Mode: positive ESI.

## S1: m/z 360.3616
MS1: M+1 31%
91.0533 19 C7H7+
92.0567 1
160.1137 2
241.9290 2
252.1467 1
266.7457 1
268.2987 36 C18H38N+
269.3040 14
269.9227 1
285.9218 1
288.2185 1
325.7341 1
360.3624 100 precursor
Cetalkonium, CCCCCCCCCCCCCCCC[N+](C)(C)Cc1ccccc1 or a close isomer (C25H46N, [M]+). RT 428 s. CE 15.
Structure candidates for C25H46N [M]+, most likely first: Cetalkonium, CCCCCCCCCCCCCCCC[N+](C)(C)Cc1ccccc1 48%; other 52%

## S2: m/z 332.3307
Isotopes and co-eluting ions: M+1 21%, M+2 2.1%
65.0379 1
91.0530 20 C7H7+
92.0558 2
240.2675 46 C16H34N+
241.2715 11
332.3304 100 precursor
Ion formula C23H42N+; adduct and structure open. RT 420 s. CE 15.

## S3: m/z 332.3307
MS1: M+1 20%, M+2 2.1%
91.0535 17 C7H7+
92.0569 1
240.2681 49 C16H34N+
241.2669 3
241.2721 7
332.3308 100 precursor
Benzyl-dimethyl-tetradecylammonium, CCCCCCCCCCCCCC[N+](C)(C)Cc1ccccc1 or a close isomer (C23H42N, [M]+). RT 423 s. CE 15.
Structure candidates for C23H42N [M]+, most likely first: Benzyl-dimethyl-tetradecylammonium, CCCCCCCCCCCCCC[N+](C)(C)Cc1ccccc1 48%; other 52%

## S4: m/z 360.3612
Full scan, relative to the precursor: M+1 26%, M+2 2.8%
65.0367 2
91.0527 13 C7H7+
93.0606 2
268.2990 40 C18H38N+
269.3046 10
270.2371 1
271.8602 2
360.3620 100 precursor
Cetalkonium, CCCCCCCCCCCCCCCC[N+](C)(C)Cc1ccccc1 or a close isomer (C25H46N, [M]+). RT 424 s. CE 15.
Structure candidates for C25H46N [M]+, most likely first: Cetalkonium, CCCCCCCCCCCCCCCC[N+](C)(C)Cc1ccccc1 48%; other 52%

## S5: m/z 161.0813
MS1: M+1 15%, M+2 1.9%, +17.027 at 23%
70.0641 13
80.0486 13 C5H6N+
81.0445 13 C4H5N2+
93.0452 37 C5H5N2+
107.0602 14 C6H7N2+
120.0539 100 C6H6N3+
121.0626 37
122.0698 43 C6H8N3+
135.0909 14
157.9117 27
161.0804 12 precursor
Tentative composition C8H9N4+. RT 446 s. CE 15.

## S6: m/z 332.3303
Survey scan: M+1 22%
91.0532 14 C7H7+
136.1098 1
240.2679 42 C16H34N+
241.2713 8
332.3306 100 precursor
Benzyl-dimethyl-tetradecylammonium, CCCCCCCCCCCCCC[N+](C)(C)Cc1ccccc1 or a close isomer (C23H42N, [M]+). RT 424 s. CE 15.
Structure candidates for C23H42N [M]+, most likely first: Benzyl-dimethyl-tetradecylammonium, CCCCCCCCCCCCCC[N+](C)(C)Cc1ccccc1 48%; other 52%

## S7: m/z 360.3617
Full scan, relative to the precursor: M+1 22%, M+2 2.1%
91.0532 19 C7H7+
268.2990 54 C18H38N+
269.3025 7
270.3104 2
281.9164 2
342.0182 1
360.3622 100 precursor
Cetalkonium, CCCCCCCCCCCCCCCC[N+](C)(C)Cc1ccccc1 or a close isomer (C25H46N, [M]+). RT 422 s. CE 15.
Structure candidates for C25H46N [M]+, most likely first: Cetalkonium, CCCCCCCCCCCCCCCC[N+](C)(C)Cc1ccccc1 48%; other 52%

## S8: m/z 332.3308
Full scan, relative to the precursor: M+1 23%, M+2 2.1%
91.0535 13 C7H7+
92.0557 2
240.2679 43 C16H34N+
241.2701 7
332.3302 100 precursor
Benzyl-dimethyl-tetradecylammonium, CCCCCCCCCCCCCC[N+](C)(C)Cc1ccccc1 or a close isomer (C23H42N, [M]+). RT 426 s. CE 15.
Structure candidates for C23H42N [M]+, most likely first: Benzyl-dimethyl-tetradecylammonium, CCCCCCCCCCCCCC[N+](C)(C)Cc1ccccc1 48%; other 52%

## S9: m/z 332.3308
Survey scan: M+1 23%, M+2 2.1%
91.0532 13 C7H7+
92.0569 2
240.2677 38 C16H34N+
241.2710 8
332.3303 100 precursor
Benzyl-dimethyl-tetradecylammonium, CCCCCCCCCCCCCC[N+](C)(C)Cc1ccccc1 or a close isomer (C23H42N, [M]+). RT 426 s. CE 15.
Structure candidates for C23H42N [M]+, most likely first: Benzyl-dimethyl-tetradecylammonium, CCCCCCCCCCCCCC[N+](C)(C)Cc1ccccc1 48%; other 52%

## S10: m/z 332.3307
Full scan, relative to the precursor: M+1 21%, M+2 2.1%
58.0645 1
91.0531 16 C7H7+
92.0564 2
240.2677 45 C16H34N+
241.2715 7
332.3306 100 precursor
Benzyl-dimethyl-tetradecylammonium, CCCCCCCCCCCCCC[N+](C)(C)Cc1ccccc1 or a close isomer (C23H42N, [M]+). RT 421 s. CE 15.
Structure candidates for C23H42N [M]+, most likely first: Benzyl-dimethyl-tetradecylammonium, CCCCCCCCCCCCCC[N+](C)(C)Cc1ccccc1 48%; other 52%

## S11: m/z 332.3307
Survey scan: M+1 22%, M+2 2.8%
91.0537 17 C7H7+
92.0568 1
240.2676 46 C16H34N+
241.2717 11
332.3303 100 precursor
Benzyl-dimethyl-tetradecylammonium, CCCCCCCCCCCCCC[N+](C)(C)Cc1ccccc1 or a close isomer (C23H42N, [M]+). RT 418 s. CE 15.
Structure candidates for C23H42N [M]+, most likely first: Benzyl-dimethyl-tetradecylammonium, CCCCCCCCCCCCCC[N+](C)(C)Cc1ccccc1 48%; other 52%

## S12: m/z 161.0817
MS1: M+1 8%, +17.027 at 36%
66.0349 78 C4H4N+
106.0484 45
109.0756 48
120.0547 85 C6H6N3+
144.0557 93 C8H6N3+
146.0694 40
161.0812 100 precursor
Ion formula C8H9N4+; adduct and structure open. RT 438 s. CE 15.

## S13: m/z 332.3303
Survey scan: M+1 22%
91.0532 21 C7H7+
92.0565 2
240.2683 48 C16H34N+
241.2717 7
332.3309 100 precursor
Benzyl-dimethyl-tetradecylammonium, CCCCCCCCCCCCCC[N+](C)(C)Cc1ccccc1 or a close isomer (C23H42N, [M]+). RT 424 s. CE 15.
Structure candidates for C23H42N [M]+, most likely first: Benzyl-dimethyl-tetradecylammonium, CCCCCCCCCCCCCC[N+](C)(C)Cc1ccccc1 48%; other 52%

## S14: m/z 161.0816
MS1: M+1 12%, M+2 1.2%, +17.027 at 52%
93.0439 26 C5H5N2+
120.0528 57
121.0622 100
121.0736 20
161.0804 28 precursor
Ion formula C8H9N4+; adduct and structure open. RT 437 s. CE 15.

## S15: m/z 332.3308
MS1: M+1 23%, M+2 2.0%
91.0533 22 C7H7+
92.0570 1
240.2681 45 C16H34N+
241.2696 7
241.2753 2
332.3307 100 precursor
Benzyl-dimethyl-tetradecylammonium, CCCCCCCCCCCCCC[N+](C)(C)Cc1ccccc1 or a close isomer (C23H42N, [M]+). Likely class: Benzene and substituted derivatives. RT 428 s. CE 15.
Structure candidates for C23H42N [M]+, most likely first: Benzyl-dimethyl-tetradecylammonium, CCCCCCCCCCCCCC[N+](C)(C)Cc1ccccc1 48%; other 52%

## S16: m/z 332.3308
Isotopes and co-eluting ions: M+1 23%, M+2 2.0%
91.0534 20 C7H7+
240.2686 46 C16H34N+
241.2710 8
332.3304 100 precursor
Benzyl-dimethyl-tetradecylammonium, CCCCCCCCCCCCCC[N+](C)(C)Cc1ccccc1 or a close isomer (C23H42N, [M]+). RT 428 s. CE 15.
Structure candidates for C23H42N [M]+, most likely first: Benzyl-dimethyl-tetradecylammonium, CCCCCCCCCCCCCC[N+](C)(C)Cc1ccccc1 48%; other 52%

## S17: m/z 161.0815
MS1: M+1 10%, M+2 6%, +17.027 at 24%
93.0429 75 C5H5N2+
106.0359 24
108.0557 85 C5H6N3+
120.0537 100 C6H6N3+
121.0615 42
122.0694 25 C6H8N3+
123.0912 16
123.1057 20
133.0620 31
134.0703 18 C7H8N3+
145.0499 26 C7H5N4+
146.0687 35
Tentative composition C8H9N4+. RT 445 s. CE 15.

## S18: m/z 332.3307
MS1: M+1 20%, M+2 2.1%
91.0534 20 C7H7+
92.0564 3
240.2682 45 C16H34N+
241.2712 8
332.3307 100 precursor
Benzyl-dimethyl-tetradecylammonium, CCCCCCCCCCCCCC[N+](C)(C)Cc1ccccc1 or a close isomer (C23H42N, [M]+). Likely class: Benzene and substituted derivatives. RT 422 s. CE 15.
Structure candidates for C23H42N [M]+, most likely first: Benzyl-dimethyl-tetradecylammonium, CCCCCCCCCCCCCC[N+](C)(C)Cc1ccccc1 48%; other 52%

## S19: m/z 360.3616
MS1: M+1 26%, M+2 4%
65.0372 1
91.0538 22 C7H7+
101.1161 1
268.2993 46 C18H38N+
269.3010 8
269.3093 3
315.1626 1
360.3613 100 precursor
Cetalkonium, CCCCCCCCCCCCCCCC[N+](C)(C)Cc1ccccc1 or a close isomer (C25H46N, [M]+). Likely class: Benzene and substituted derivatives. RT 426 s. CE 15.
Structure candidates for C25H46N [M]+, most likely first: Cetalkonium, CCCCCCCCCCCCCCCC[N+](C)(C)Cc1ccccc1 48%; other 52%

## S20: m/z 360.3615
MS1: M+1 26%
91.0535 18 C7H7+
143.1011 1
167.0742 1
169.0959 1
254.1029 1
268.2981 45 C18H38N+
269.3037 8
360.3617 100 precursor
Cetalkonium, CCCCCCCCCCCCCCCC[N+](C)(C)Cc1ccccc1 or a close isomer (C25H46N, [M]+). RT 420 s. CE 15.
Structure candidates for C25H46N [M]+, most likely first: Cetalkonium, CCCCCCCCCCCCCCCC[N+](C)(C)Cc1ccccc1 48%; other 52%

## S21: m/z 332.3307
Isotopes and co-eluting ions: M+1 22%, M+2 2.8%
58.0647 1
91.0530 17 C7H7+
92.0569 1
240.2676 48 C16H34N+
241.2704 8
332.3302 100 precursor
Benzyl-dimethyl-tetradecylammonium, CCCCCCCCCCCCCC[N+](C)(C)Cc1ccccc1 or a close isomer (C23H42N, [M]+). RT 419 s. CE 15.
Structure candidates for C23H42N [M]+, most likely first: Benzyl-dimethyl-tetradecylammonium, CCCCCCCCCCCCCC[N+](C)(C)Cc1ccccc1 48%; other 52%

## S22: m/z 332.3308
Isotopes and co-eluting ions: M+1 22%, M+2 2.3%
58.0640 1
91.0535 22 C7H7+
92.0581 2
240.2681 47 C16H34N+
241.2709 10
242.2730 1
332.3303 100 precursor
Benzyl-dimethyl-tetradecylammonium, CCCCCCCCCCCCCC[N+](C)(C)Cc1ccccc1 or a close isomer (C23H42N, [M]+). Likely class: Benzene and substituted derivatives. RT 415 s. CE 15.
Structure candidates for C23H42N [M]+, most likely first: Benzyl-dimethyl-tetradecylammonium, CCCCCCCCCCCCCC[N+](C)(C)Cc1ccccc1 48%; other 52%

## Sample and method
Mass spectrometer: Waters SYNAPT G2-S
